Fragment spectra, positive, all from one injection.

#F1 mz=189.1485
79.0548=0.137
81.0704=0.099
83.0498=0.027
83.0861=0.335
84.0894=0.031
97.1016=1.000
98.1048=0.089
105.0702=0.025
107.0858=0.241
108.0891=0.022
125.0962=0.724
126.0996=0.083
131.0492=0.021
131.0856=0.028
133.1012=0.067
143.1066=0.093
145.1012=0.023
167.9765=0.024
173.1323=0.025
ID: C10H21O3+; most likely C10H20O3 as [M+H]+. No structure assigned. Class: Fatty Acyls. Observed at 3.7 min.
Fragment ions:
79.0548 = C6H7+ (loss of C4H14O3)
81.0704 = C6H9+ (loss of C4H12O3)
83.0861 = C6H11+ (loss of C4H10O3)
97.1016 = C7H13+ (loss of C3H8O3)
107.0858 = C8H11+ (loss of C2H10O3)
143.1066 = C8H15O2+ (loss of C2H6O)

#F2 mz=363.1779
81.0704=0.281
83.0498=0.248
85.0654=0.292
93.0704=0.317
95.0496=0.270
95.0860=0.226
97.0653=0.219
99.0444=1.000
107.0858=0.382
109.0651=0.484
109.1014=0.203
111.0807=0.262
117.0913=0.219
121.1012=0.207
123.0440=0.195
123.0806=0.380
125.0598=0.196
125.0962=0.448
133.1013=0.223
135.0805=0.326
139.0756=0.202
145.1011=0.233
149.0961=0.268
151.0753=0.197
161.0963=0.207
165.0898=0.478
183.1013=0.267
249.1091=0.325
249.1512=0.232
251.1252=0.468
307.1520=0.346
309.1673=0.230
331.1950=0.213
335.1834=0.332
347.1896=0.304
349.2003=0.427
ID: Ion formula C18H28NaO6+; adduct and structure open. Another ion of the same compound would help confirm this. Observed at 3.2 min.
Fragment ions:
81.0704 = C6H9+
83.0498 = C5H7O+
85.0654 = C5H9O+
93.0704 = C7H9+
95.0496 = C6H7O+
95.0860 = C7H11+
97.0653 = C6H9O+
99.0444 = C5H7O2+
107.0858 = C8H11+
109.0651 = C7H9O+
109.1014 = C8H13+
111.0807 = C7H11O+
117.0913 = C6H13O2+
121.1012 = C9H13+
123.0440 = C7H7O2+
125.0598 = C7H9O2+
133.1013 = C10H13+
135.0805 = C9H11O+
139.0756 = C8H11O2+
145.1011 = C11H13+
149.0961 = C10H13O+
151.0753 = C9H11O2+
161.0963 = C11H13O+
183.1013 = C10H15O3+ (loss of C8H13NaO3)
249.1091 = C12H18NaO4+ (loss of C6H10O2)
251.1252 = C12H20NaO4+ (loss of C6H8O2)
307.1520 = C15H24NaO5+ (loss of C3H4O)
309.1673 = C15H26NaO5+ (loss of C3H2O)
335.1834 = C17H28NaO5+ (loss of CO)

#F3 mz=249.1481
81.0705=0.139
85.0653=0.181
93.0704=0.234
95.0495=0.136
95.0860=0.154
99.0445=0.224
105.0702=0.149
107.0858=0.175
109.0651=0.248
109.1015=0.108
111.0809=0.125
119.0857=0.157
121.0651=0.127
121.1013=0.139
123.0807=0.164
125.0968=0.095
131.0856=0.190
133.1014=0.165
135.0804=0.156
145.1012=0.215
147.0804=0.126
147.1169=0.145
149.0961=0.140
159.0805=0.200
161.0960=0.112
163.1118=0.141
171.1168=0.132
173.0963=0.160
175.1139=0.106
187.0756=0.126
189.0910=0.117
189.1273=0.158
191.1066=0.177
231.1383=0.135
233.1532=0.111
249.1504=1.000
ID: Level 3: C15H20O3 | [M+H]+ | Eremofortin B or isomer | C=C(C)C1CC2(C)C(=CC1=O)C1OC1C(O)C2C Ambiguous: CC(C)=C1CC2(C)C(=CC1=O)C1OC1C(O)C2C fits too. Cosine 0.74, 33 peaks. Observed at 3.1 min.
Fragment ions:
81.0705 = C6H9+ (loss of C9H12O3)
93.0704 = C7H9+ (loss of C8H12O3)
95.0495 = C6H7O+ (loss of C9H14O2)
95.0860 = C7H11+ (loss of C8H10O3)
105.0702 = C8H9+ (loss of C7H12O3)
107.0858 = C8H11+ (loss of C7H10O3)
109.0651 = C7H9O+ (loss of C8H12O2)
119.0857 = C9H11+ (loss of C6H10O3)
121.0651 = C8H9O+ (loss of C7H12O2)
121.1013 = C9H13+ (loss of C6H8O3)
131.0856 = C10H11+ (loss of C5H10O3)
133.1014 = C10H13+ (loss of C5H8O3)
135.0804 = C9H11O+ (loss of C6H10O2)
145.1012 = C11H13+ (loss of C4H8O3)
147.0804 = C10H11O+ (loss of C5H10O2)
147.1169 = C11H15+ (loss of C4H6O3)
149.0961 = C10H13O+ (loss of C5H8O2)
159.0805 = C11H11O+ (loss of C4H10O2)
161.0960 = C11H13O+ (loss of C4H8O2)
163.1118 = C11H15O+ (loss of C4H6O2)
173.0963 = C12H13O+ (loss of C3H8O2)
189.1273 = C13H17O+ (loss of C2H4O2)
191.1066 = C12H15O2+ (loss of C3H6O)
249.1504 = C15H21O3+ precursor

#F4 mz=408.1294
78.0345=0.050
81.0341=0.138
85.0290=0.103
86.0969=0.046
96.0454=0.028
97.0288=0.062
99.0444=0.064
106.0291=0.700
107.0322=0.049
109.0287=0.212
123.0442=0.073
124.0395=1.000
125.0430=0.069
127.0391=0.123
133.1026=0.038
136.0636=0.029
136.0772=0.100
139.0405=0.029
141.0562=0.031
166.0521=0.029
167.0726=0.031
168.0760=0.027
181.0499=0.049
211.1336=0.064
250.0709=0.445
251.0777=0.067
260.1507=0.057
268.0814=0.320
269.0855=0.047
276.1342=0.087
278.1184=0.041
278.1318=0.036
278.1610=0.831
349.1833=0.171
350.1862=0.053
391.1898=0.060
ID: C19H22NO9+; most likely C19H21NO9 as [M+H]+. No structure assigned. Class: Organooxygen compounds. Observed at 2.1 min.
Fragment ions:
78.0345 = C5H4N+
81.0341 = C5H5O+
85.0290 = C4H5O2+
86.0969 = C5H12N+
97.0288 = C5H5O2+
99.0444 = C5H7O2+
106.0291 = C6H4NO+
109.0287 = C6H5O2+
123.0442 = C7H7O2+
124.0395 = C6H6NO2+
127.0391 = C6H7O3+
181.0499 = C9H9O4+
250.0709 = C12H12NO5+ (loss of C7H10O4)
268.0814 = C12H14NO6+ (loss of C7H8O3)
278.1184 = C18H16NO2+ (loss of CH6O7)
Chance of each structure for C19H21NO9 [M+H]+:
COc1cc(O)ccc1OC1OC(COC(=O)c2cccnc2)C(O)C(O)C1O (in silico): 7%
COc1cc(OC2OC(COC(=O)c3cccnc3)C(O)C(O)C2O)ccc1O (in silico): 3%
not listed: 90%

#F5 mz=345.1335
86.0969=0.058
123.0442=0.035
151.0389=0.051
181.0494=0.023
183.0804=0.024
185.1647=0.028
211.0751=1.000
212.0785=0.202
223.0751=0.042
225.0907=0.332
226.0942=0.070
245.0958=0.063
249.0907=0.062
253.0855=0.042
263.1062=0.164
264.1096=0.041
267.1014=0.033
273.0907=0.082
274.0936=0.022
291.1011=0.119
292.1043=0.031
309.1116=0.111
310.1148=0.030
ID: C19H21O6+; most likely C19H20O6 as [M+H]+. No structure assigned. Observed at 2.4 min.
Fragment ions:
151.0389 = C8H7O3+ (loss of C11H14O3)
211.0751 = C14H11O2+ (loss of C5H10O4)
223.0751 = C15H11O2+ (loss of C4H10O4)
225.0907 = C15H13O2+ (loss of C4H8O4)
245.0958 = C18H13O+ (loss of CH8O5)
249.0907 = C17H13O2+ (loss of C2H8O4)
253.0855 = C16H13O3+ (loss of C3H8O3)
263.1062 = C18H15O2+ (loss of CH6O4)
273.0907 = C19H13O2+ (loss of H8O4)
291.1011 = C19H15O3+ (loss of 3 H2O)
309.1116 = C19H17O4+ (loss of 2 H2O)
Chance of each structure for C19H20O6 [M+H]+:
carpinontriol B, O=C1CCc2ccc(O)c(c2)-c2cc(ccc2O)CC(O)C(O)C1O: 13%
Carpinontriol A, O=C1CC(O)C(O)Cc2ccc(O)c(c2)-c2cc(ccc2O)CC1O: 11%
O=C1CC(O)Cc2ccc(O)c(c2)-c2cc(ccc2O)CC(O)C1O: 4%
not listed: 72%

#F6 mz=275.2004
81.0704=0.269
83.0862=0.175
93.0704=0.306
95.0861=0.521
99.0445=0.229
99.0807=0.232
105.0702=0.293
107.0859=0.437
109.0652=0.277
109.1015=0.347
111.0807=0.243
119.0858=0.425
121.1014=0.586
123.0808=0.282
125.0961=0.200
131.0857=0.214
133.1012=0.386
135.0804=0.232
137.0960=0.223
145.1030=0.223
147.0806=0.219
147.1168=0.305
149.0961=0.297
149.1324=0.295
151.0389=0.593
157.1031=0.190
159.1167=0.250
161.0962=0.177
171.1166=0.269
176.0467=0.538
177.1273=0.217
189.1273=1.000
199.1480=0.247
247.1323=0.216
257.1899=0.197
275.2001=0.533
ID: Ion formula C18H27O2+; adduct and structure open. Observed at 3.3 min.
Fragment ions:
81.0704 = C6H9+ (loss of C12H18O2)
83.0862 = C6H11+ (loss of C12H16O2)
93.0704 = C7H9+ (loss of C11H18O2)
95.0861 = C7H11+ (loss of C11H16O2)
99.0445 = C5H7O2+ (loss of C13H20)
99.0807 = C6H11O+ (loss of C12H16O)
105.0702 = C8H9+ (loss of C10H18O2)
107.0859 = C8H11+ (loss of C10H16O2)
109.0652 = C7H9O+ (loss of C11H18O)
109.1015 = C8H13+ (loss of C10H14O2)
111.0807 = C7H11O+ (loss of C11H16O)
119.0858 = C9H11+ (loss of C9H16O2)
121.1014 = C9H13+ (loss of C9H14O2)
131.0857 = C10H11+ (loss of C8H16O2)
133.1012 = C10H13+ (loss of C8H14O2)
135.0804 = C9H11O+ (loss of C9H16O)
137.0960 = C9H13O+ (loss of C9H14O)
147.0806 = C10H11O+ (loss of C8H16O)
147.1168 = C11H15+ (loss of C7H12O2)
149.0961 = C10H13O+ (loss of C8H14O)
149.1324 = C11H17+ (loss of C7H10O2)
159.1167 = C12H15+ (loss of C6H12O2)
161.0962 = C11H13O+ (loss of C7H14O)
171.1166 = C13H15+ (loss of C5H12O2)
177.1273 = C12H17O+ (loss of C6H10O)
189.1273 = C13H17O+ (loss of C5H10O)
199.1480 = C15H19+ (loss of C3H8O2)
257.1899 = C18H25O+ (loss of H2O)
275.2001 = C18H27O2+ precursor

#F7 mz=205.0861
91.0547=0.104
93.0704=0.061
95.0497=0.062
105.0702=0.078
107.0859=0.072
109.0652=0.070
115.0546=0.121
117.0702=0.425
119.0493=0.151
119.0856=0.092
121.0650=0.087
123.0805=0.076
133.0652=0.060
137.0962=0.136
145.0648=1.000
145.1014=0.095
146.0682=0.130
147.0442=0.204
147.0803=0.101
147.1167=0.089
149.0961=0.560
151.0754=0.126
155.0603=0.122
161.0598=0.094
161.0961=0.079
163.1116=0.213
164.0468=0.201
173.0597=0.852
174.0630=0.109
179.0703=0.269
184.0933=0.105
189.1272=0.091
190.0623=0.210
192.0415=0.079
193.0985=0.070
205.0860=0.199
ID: Ion formula C12H13O3+; adduct and structure open. Observed at 3.3 min.
Fragment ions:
91.0547 = C7H7+ (loss of C5H6O3)
93.0704 = C7H9+ (loss of C5H4O3)
95.0497 = C6H7O+ (loss of C6H6O2)
105.0702 = C8H9+ (loss of C4H4O3)
107.0859 = C8H11+ (loss of C4H2O3)
109.0652 = C7H9O+ (loss of C5H4O2)
115.0546 = C9H7+ (loss of C3H6O3)
117.0702 = C9H9+ (loss of C3H4O3)
119.0493 = C8H7O+ (loss of C4H6O2)
119.0856 = C9H11+ (loss of C3H2O3)
121.0650 = C8H9O+ (loss of C4H4O2)
133.0652 = C9H9O+ (loss of C3H4O2)
145.0648 = C10H9O+ (loss of C2H4O2)
147.0442 = C9H7O2+ (loss of C3H6O)
147.0803 = C10H11O+ (loss of C2H2O2)
149.0961 = C10H13O+ (loss of C2O2)
151.0754 = C9H11O2+ (loss of C3H2O)
161.0598 = C10H9O2+ (loss of C2H4O)
161.0961 = C11H13O+ (loss of CO2)
164.0468 = C9H8O3+•
173.0597 = C11H9O2+ (loss of CH4O)
179.0703 = C10H11O3+ (loss of C2H2)
190.0623 = C11H10O3+•
205.0860 = C12H13O3+ precursor

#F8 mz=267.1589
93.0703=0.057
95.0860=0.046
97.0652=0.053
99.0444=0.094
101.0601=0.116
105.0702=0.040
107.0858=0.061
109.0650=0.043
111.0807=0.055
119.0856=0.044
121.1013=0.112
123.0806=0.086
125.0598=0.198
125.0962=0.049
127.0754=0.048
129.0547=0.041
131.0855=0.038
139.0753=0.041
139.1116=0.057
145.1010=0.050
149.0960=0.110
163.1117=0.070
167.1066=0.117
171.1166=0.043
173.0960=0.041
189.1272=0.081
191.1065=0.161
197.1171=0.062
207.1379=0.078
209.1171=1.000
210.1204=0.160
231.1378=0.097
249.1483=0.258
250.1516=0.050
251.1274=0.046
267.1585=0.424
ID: Ion formula C15H23O4+; adduct and structure open. Observed at 2.7 min.
Fragment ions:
93.0703 = C7H9+ (loss of C8H14O4)
95.0860 = C7H11+ (loss of C8H12O4)
97.0652 = C6H9O+ (loss of C9H14O3)
99.0444 = C5H7O2+ (loss of C10H16O2)
101.0601 = C5H9O2+ (loss of C10H14O2)
105.0702 = C8H9+ (loss of C7H14O4)
107.0858 = C8H11+ (loss of C7H12O4)
109.0650 = C7H9O+ (loss of C8H14O3)
111.0807 = C7H11O+ (loss of C8H12O3)
119.0856 = C9H11+ (loss of C6H12O4)
121.1013 = C9H13+ (loss of C6H10O4)
125.0598 = C7H9O2+ (loss of C8H14O2)
127.0754 = C7H11O2+ (loss of C8H12O2)
129.0547 = C6H9O3+ (loss of C9H14O)
139.0753 = C8H11O2+ (loss of C7H12O2)
139.1116 = C9H15O+ (loss of C6H8O3)
145.1010 = C11H13+ (loss of C4H10O4)
149.0960 = C10H13O+ (loss of C5H10O3)
163.1117 = C11H15O+ (loss of C4H8O3)
167.1066 = C10H15O2+ (loss of C5H8O2)
171.1166 = C13H15+ (loss of C2H8O4)
173.0960 = C12H13O+ (loss of C3H10O3)
189.1272 = C13H17O+ (loss of C2H6O3)
191.1065 = C12H15O2+ (loss of C3H8O2)
197.1171 = C11H17O3+ (loss of C4H6O)
207.1379 = C13H19O2+ (loss of C2H4O2)
209.1171 = C12H17O3+ (loss of C3H6O)
231.1378 = C15H19O2+ (loss of 2 H2O)
249.1483 = C15H21O3+ (loss of H2O)
251.1274 = C14H19O4+ (loss of CH4)
267.1585 = C15H23O4+ precursor

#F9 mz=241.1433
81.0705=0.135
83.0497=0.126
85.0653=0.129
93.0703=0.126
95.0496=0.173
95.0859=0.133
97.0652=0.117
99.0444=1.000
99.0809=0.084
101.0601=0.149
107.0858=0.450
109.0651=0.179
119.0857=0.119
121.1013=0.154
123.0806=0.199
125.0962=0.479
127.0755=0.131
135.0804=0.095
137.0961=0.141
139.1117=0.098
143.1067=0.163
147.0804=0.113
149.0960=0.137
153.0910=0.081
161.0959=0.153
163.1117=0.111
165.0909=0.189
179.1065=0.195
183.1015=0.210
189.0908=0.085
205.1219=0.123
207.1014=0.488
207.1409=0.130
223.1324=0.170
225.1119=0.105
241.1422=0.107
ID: Ion formula C13H21O4+; adduct and structure open. Observed at 2.4 min.
Fragment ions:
81.0705 = C6H9+ (loss of C7H12O4)
83.0497 = C5H7O+ (loss of C8H14O3)
85.0653 = C5H9O+ (loss of C8H12O3)
93.0703 = C7H9+ (loss of C6H12O4)
95.0496 = C6H7O+ (loss of C7H14O3)
95.0859 = C7H11+ (loss of C6H10O4)
97.0652 = C6H9O+ (loss of C7H12O3)
99.0444 = C5H7O2+ (loss of C8H14O2)
99.0809 = C6H11O+ (loss of C7H10O3)
101.0601 = C5H9O2+ (loss of C8H12O2)
107.0858 = C8H11+ (loss of C5H10O4)
109.0651 = C7H9O+ (loss of C6H12O3)
119.0857 = C9H11+ (loss of C4H10O4)
121.1013 = C9H13+ (loss of C4H8O4)
127.0755 = C7H11O2+ (loss of C6H10O2)
135.0804 = C9H11O+ (loss of C4H10O3)
137.0961 = C9H13O+ (loss of C4H8O3)
139.1117 = C9H15O+ (loss of C4H6O3)
143.1067 = C8H15O2+ (loss of C5H6O2)
147.0804 = C10H11O+ (loss of C3H10O3)
149.0960 = C10H13O+ (loss of C3H8O3)
153.0910 = C9H13O2+ (loss of C4H8O2)
161.0959 = C11H13O+ (loss of C2H8O3)
163.1117 = C11H15O+ (loss of C2H6O3)
165.0909 = C10H13O2+ (loss of C3H8O2)
179.1065 = C11H15O2+ (loss of C2H6O2)
183.1015 = C10H15O3+ (loss of C3H6O)
189.0908 = C12H13O2+ (loss of CH8O2)
205.1219 = C13H17O2+ (loss of 2 H2O)
207.1014 = C12H15O3+ (loss of CH6O)
223.1324 = C13H19O3+ (loss of H2O)
225.1119 = C12H17O4+ (loss of CH4)
241.1422 = C13H21O4+ precursor
Chance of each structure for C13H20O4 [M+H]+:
CC(=O)C=CC1(O)C2(C)COC1(C)CC(O)C2: 8%
6,6-dimethylundecane-2,5,7,10-tetrone, CC(=O)CCC(=O)C(C)(C)C(=O)CCC(C)=O (in silico): 3%
not listed: 89%

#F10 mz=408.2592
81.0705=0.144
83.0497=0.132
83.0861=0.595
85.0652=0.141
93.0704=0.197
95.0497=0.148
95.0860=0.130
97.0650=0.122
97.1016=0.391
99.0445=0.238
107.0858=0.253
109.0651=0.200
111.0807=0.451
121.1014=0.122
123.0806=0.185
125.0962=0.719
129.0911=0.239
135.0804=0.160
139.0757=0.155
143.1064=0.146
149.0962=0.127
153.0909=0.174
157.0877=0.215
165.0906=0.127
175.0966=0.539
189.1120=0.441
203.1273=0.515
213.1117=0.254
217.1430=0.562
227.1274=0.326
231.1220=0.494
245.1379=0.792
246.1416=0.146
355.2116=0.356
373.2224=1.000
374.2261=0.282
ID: C19H38NO8+; most likely C19H34O8 as [M+NH4]+. No structure assigned. Observed at 3.6 min.
Fragment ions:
81.0705 = C6H9+
83.0497 = C5H7O+
83.0861 = C6H11+
85.0652 = C5H9O+
93.0704 = C7H9+
95.0497 = C6H7O+
95.0860 = C7H11+
97.0650 = C6H9O+
97.1016 = C7H13+
99.0445 = C5H7O2+
107.0858 = C8H11+
109.0651 = C7H9O+
111.0807 = C7H11O+
121.1014 = C9H13+
129.0911 = C7H13O2+
135.0804 = C9H11O+
139.0757 = C8H11O2+
143.1064 = C8H15O2+
149.0962 = C10H13O+
153.0909 = C9H13O2+
165.0906 = C10H13O2+
175.0966 = C8H15O4+
189.1120 = C9H17O4+
203.1273 = C10H19O4+
213.1117 = C11H17O4+ (loss of C8H21NO4)
217.1430 = C11H21O4+ (loss of C8H17NO4)
231.1220 = C11H19O5+ (loss of C8H19NO3)
245.1379 = C12H21O5+ (loss of C7H17NO3)
355.2116 = C19H31O6+ (loss of 2 H2O + NH3)
373.2224 = C19H33O7+ (loss of H2O + NH3)

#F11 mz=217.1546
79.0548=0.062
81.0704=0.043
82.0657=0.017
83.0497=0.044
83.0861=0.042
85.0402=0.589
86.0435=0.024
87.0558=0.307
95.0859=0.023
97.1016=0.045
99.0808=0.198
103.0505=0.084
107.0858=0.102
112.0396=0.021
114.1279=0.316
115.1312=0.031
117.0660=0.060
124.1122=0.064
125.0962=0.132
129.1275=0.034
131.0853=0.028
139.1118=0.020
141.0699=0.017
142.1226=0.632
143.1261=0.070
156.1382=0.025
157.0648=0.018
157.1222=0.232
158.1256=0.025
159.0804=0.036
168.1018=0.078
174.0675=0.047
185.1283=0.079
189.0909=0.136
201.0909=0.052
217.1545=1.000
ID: Ion formula probably C10H21N2O3+. Observed at 2.6 min.
Fragment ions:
79.0548 = C6H7+ (loss of C4H14N2O3)
81.0704 = C6H9+ (loss of C4H12N2O3)
83.0497 = C5H7O+ (loss of C5H14N2O2)
83.0861 = C6H11+ (loss of C4H10N2O3)
85.0402 = C3H5N2O+ (loss of C7H16O2)
87.0558 = C3H7N2O+ (loss of C7H14O2)
97.1016 = C7H13+ (loss of C3H8N2O3)
99.0808 = C6H11O+ (loss of C4H10N2O2)
103.0505 = C3H7N2O2+ (loss of C7H14O)
107.0858 = C8H11+ (loss of C2H10N2O3)
114.1279 = C7H16N+ (loss of C3H5NO3)
117.0660 = C4H9N2O2+ (loss of C6H12O)
124.1122 = C8H14N+ (loss of C2H7NO3)
129.1275 = C8H17O+ (loss of C2H4N2O2)
142.1226 = C8H16NO+ (loss of C2H5NO2)
157.1222 = C9H17O2+ (loss of CH4N2O)
168.1018 = C9H14NO2+ (loss of CH7NO)
185.1283 = C9H17N2O2+ (loss of CH4O)
217.1545 = C10H21N2O3+ precursor

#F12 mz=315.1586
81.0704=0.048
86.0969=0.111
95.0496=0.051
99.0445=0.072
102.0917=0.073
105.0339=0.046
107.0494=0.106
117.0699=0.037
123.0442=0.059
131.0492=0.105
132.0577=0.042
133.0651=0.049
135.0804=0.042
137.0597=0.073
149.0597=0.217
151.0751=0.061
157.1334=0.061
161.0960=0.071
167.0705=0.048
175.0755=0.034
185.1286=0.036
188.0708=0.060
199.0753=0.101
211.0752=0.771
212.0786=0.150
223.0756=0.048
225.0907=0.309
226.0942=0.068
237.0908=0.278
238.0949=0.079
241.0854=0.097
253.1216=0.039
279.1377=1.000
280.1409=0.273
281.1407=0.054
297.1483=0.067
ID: Precursor ion composition C19H23O4+; no structure assigned. Observed at 2.4 min.
Fragment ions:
81.0704 = C6H9+
95.0496 = C6H7O+
99.0445 = C5H7O2+
105.0339 = C7H5O+
107.0494 = C7H7O+
123.0442 = C7H7O2+ (loss of C12H16O2)
131.0492 = C9H7O+ (loss of C10H16O3)
133.0651 = C9H9O+ (loss of C10H14O3)
135.0804 = C9H11O+ (loss of C10H12O3)
137.0597 = C8H9O2+ (loss of C11H14O2)
149.0597 = C9H9O2+ (loss of C10H14O2)
151.0751 = C9H11O2+ (loss of C10H12O2)
161.0960 = C11H13O+ (loss of C8H10O3)
167.0705 = C9H11O3+ (loss of C10H12O)
199.0753 = C13H11O2+ (loss of C6H12O2)
211.0752 = C14H11O2+ (loss of C5H12O2)
225.0907 = C15H13O2+ (loss of C4H10O2)
237.0908 = C16H13O2+ (loss of C3H10O2)
241.0854 = C15H13O3+ (loss of C4H10O)
279.1377 = C19H19O2+ (loss of 2 H2O)
297.1483 = C19H21O3+ (loss of H2O)

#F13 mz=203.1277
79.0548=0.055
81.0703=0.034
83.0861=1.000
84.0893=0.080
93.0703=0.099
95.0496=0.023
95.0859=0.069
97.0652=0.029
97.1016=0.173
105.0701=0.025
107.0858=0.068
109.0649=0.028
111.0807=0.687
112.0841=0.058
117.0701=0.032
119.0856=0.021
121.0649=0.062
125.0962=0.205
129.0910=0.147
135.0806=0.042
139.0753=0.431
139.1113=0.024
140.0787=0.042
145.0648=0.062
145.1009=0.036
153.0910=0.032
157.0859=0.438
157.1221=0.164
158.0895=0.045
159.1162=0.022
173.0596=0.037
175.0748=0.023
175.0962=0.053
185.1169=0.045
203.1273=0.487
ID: Ion formula C10H19O4+; adduct and structure open. Observed at 3.6 min.
Fragment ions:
79.0548 = C6H7+ (loss of C4H12O4)
83.0861 = C6H11+ (loss of C4H8O4)
93.0703 = C7H9+ (loss of C3H10O4)
95.0859 = C7H11+ (loss of C3H8O4)
97.1016 = C7H13+ (loss of C3H6O4)
107.0858 = C8H11+ (loss of C2H8O4)
111.0807 = C7H11O+ (loss of C3H8O3)
121.0649 = C8H9O+ (loss of C2H10O3)
129.0910 = C7H13O2+ (loss of C3H6O2)
135.0806 = C9H11O+ (loss of CH8O3)
139.0753 = C8H11O2+ (loss of C2H8O2)
157.0859 = C8H13O3+ (loss of C2H6O)
157.1221 = C9H17O2+ (loss of CH2O2)
175.0962 = C8H15O4+ (loss of C2H4)
185.1169 = C10H17O3+ (loss of H2O)
203.1273 = C10H19O4+ precursor

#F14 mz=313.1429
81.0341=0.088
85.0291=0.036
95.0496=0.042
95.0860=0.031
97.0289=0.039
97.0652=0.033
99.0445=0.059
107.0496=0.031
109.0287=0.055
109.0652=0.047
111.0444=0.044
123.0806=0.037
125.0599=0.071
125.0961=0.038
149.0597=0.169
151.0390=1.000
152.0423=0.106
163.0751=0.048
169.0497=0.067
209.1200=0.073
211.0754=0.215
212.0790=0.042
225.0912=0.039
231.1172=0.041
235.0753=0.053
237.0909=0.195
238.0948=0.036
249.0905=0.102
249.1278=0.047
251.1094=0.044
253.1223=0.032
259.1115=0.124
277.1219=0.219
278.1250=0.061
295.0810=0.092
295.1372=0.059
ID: Ion formula C19H21O4+; adduct and structure open. Observed at 2.6 min.
Fragment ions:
81.0341 = C5H5O+
95.0496 = C6H7O+
99.0445 = C5H7O2+
109.0287 = C6H5O2+
109.0652 = C7H9O+
111.0444 = C6H7O2+
125.0599 = C7H9O2+ (loss of C12H12O2)
149.0597 = C9H9O2+ (loss of C10H12O2)
151.0390 = C8H7O3+ (loss of C11H14O)
163.0751 = C10H11O2+ (loss of C9H10O2)
169.0497 = C8H9O4+ (loss of C11H12)
211.0754 = C14H11O2+ (loss of C5H10O2)
231.1172 = C18H15+ (loss of CH6O4)
235.0753 = C16H11O2+ (loss of C3H10O2)
237.0909 = C16H13O2+ (loss of C3H8O2)
249.0905 = C17H13O2+ (loss of C2H8O2)
249.1278 = C18H17O+ (loss of CH2O2 + H2O)
259.1115 = C19H15O+ (loss of 3 H2O)
277.1219 = C19H17O2+ (loss of 2 H2O)

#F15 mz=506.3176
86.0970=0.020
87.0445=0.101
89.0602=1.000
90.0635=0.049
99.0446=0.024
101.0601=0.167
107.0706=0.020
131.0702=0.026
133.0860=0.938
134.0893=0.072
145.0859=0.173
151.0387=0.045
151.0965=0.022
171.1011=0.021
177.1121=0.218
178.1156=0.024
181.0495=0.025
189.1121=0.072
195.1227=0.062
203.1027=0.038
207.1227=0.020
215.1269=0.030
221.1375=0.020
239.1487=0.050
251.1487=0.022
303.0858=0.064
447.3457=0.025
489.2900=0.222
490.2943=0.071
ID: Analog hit: dodecaethylene glycol | OCCOCCOCCOCCOCCOCCOCCOCCOCCOCCOCCOCCO | [M+NH4]+ | delta -58.0419 | -C3H6O. Formula C21H44O12, [M+NH4]+. Treat the relationship as a lead only. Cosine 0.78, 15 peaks. Observed at 2.2 min.
Fragment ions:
87.0445 = C4H7O2+
89.0602 = C4H9O2+
131.0702 = C6H11O3+
133.0860 = C6H13O3+
177.1121 = C8H17O4+
207.1227 = C9H19O5+
251.1487 = C11H23O6+
489.2900 = C21H45O12+ (loss of NH3)

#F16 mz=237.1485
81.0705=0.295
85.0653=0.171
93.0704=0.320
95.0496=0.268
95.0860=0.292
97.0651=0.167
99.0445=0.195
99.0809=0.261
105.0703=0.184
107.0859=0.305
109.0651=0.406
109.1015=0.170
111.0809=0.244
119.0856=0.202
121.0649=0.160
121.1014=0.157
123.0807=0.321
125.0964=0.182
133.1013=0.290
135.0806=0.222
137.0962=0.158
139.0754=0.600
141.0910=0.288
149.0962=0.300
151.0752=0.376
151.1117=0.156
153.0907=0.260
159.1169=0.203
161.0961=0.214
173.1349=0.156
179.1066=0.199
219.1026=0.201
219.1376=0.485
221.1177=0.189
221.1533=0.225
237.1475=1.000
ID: Ion formula C14H21O3+; adduct and structure open. Observed at 3.2 min.
Fragment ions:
81.0705 = C6H9+ (loss of C8H12O3)
85.0653 = C5H9O+ (loss of C9H12O2)
93.0704 = C7H9+ (loss of C7H12O3)
95.0496 = C6H7O+ (loss of C8H14O2)
95.0860 = C7H11+ (loss of C7H10O3)
97.0651 = C6H9O+ (loss of C8H12O2)
99.0445 = C5H7O2+ (loss of C9H14O)
99.0809 = C6H11O+ (loss of C8H10O2)
105.0703 = C8H9+ (loss of C6H12O3)
107.0859 = C8H11+ (loss of C6H10O3)
109.0651 = C7H9O+ (loss of C7H12O2)
109.1015 = C8H13+ (loss of C6H8O3)
111.0809 = C7H11O+ (loss of C7H10O2)
119.0856 = C9H11+ (loss of C5H10O3)
121.0649 = C8H9O+ (loss of C6H12O2)
121.1014 = C9H13+ (loss of C5H8O3)
133.1013 = C10H13+ (loss of C4H8O3)
135.0806 = C9H11O+ (loss of C5H10O2)
137.0962 = C9H13O+ (loss of C5H8O2)
139.0754 = C8H11O2+ (loss of C6H10O)
141.0910 = C8H13O2+ (loss of C6H8O)
149.0962 = C10H13O+ (loss of C4H8O2)
151.0752 = C9H11O2+ (loss of C5H10O)
151.1117 = C10H15O+ (loss of C4H6O2)
153.0907 = C9H13O2+ (loss of C5H8O)
159.1169 = C12H15+ (loss of C2H6O3)
161.0961 = C11H13O+ (loss of C3H8O2)
179.1066 = C11H15O2+ (loss of C3H6O)
219.1376 = C14H19O2+ (loss of H2O)
221.1177 = C13H17O3+ (loss of CH4)
237.1475 = C14H21O3+ precursor

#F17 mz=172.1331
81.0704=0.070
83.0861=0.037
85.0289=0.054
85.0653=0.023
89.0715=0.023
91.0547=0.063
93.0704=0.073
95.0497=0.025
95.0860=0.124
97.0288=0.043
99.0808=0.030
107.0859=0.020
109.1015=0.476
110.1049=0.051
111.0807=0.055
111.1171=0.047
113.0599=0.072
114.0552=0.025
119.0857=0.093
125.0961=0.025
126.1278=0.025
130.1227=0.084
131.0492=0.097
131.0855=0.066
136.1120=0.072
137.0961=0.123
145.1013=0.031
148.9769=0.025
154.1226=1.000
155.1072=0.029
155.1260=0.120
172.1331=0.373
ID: Ion formula C9H18NO2+; adduct and structure open. Observed at 2.2 min.
Fragment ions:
81.0704 = C6H9+ (loss of C3H9NO2)
85.0289 = C4H5O2+ (loss of C5H13N)
91.0547 = C7H7+ (loss of C2H11NO2)
93.0704 = C7H9+ (loss of C2H9NO2)
95.0860 = C7H11+ (loss of C2H7NO2)
109.1015 = C8H13+ (loss of CH5NO2)
111.0807 = C7H11O+ (loss of C2H7NO)
111.1171 = C8H15+ (loss of CH3NO2)
113.0599 = C6H9O2+ (loss of C3H9N)
119.0857 = C9H11+ (loss of 2 H2O + NH3)
130.1227 = C7H16NO+ (loss of C2H2O)
136.1120 = C9H14N+ (loss of 2 H2O)
137.0961 = C9H13O+ (loss of H2O + NH3)
154.1226 = C9H16NO+ (loss of H2O)
172.1331 = C9H18NO2+ precursor

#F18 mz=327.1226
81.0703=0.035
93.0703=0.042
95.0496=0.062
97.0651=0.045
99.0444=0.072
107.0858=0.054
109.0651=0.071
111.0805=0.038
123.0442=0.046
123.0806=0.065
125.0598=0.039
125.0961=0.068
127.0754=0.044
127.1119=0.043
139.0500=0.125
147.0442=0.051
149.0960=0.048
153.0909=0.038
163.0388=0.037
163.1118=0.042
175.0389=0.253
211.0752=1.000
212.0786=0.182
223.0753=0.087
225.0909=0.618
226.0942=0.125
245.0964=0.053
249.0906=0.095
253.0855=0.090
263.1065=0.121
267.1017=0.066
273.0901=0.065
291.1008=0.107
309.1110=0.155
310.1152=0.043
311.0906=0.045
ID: Ion formula C19H19O5+; adduct and structure open. Observed at 2.4 min.
Fragment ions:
93.0703 = C7H9+
95.0496 = C6H7O+
97.0651 = C6H9O+
99.0444 = C5H7O2+
107.0858 = C8H11+
109.0651 = C7H9O+
123.0442 = C7H7O2+
127.0754 = C7H11O2+
147.0442 = C9H7O2+ (loss of C10H12O3)
149.0960 = C10H13O+ (loss of C9H6O4)
163.1118 = C11H15O+ (loss of C8H4O4)
175.0389 = C10H7O3+ (loss of C9H12O2)
211.0752 = C14H11O2+ (loss of C5H8O3)
223.0753 = C15H11O2+ (loss of C4H8O3)
225.0909 = C15H13O2+ (loss of C4H6O3)
245.0964 = C18H13O+ (loss of CH6O4)
249.0906 = C17H13O2+ (loss of C2H6O3)
253.0855 = C16H13O3+ (loss of C3H6O2)
263.1065 = C18H15O2+ (loss of CH2O2 + H2O)
267.1017 = C17H15O3+ (loss of C2H4O2)
291.1008 = C19H15O3+ (loss of 2 H2O)
311.0906 = C18H15O5+ (loss of CH4)

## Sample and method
Listed for the study as a whole: Homo sapiens, environmental samples
MS platform: Orbitrap (Q-Exactive)
Study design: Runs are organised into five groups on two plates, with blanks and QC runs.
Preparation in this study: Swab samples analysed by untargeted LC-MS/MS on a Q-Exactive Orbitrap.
Material: swab
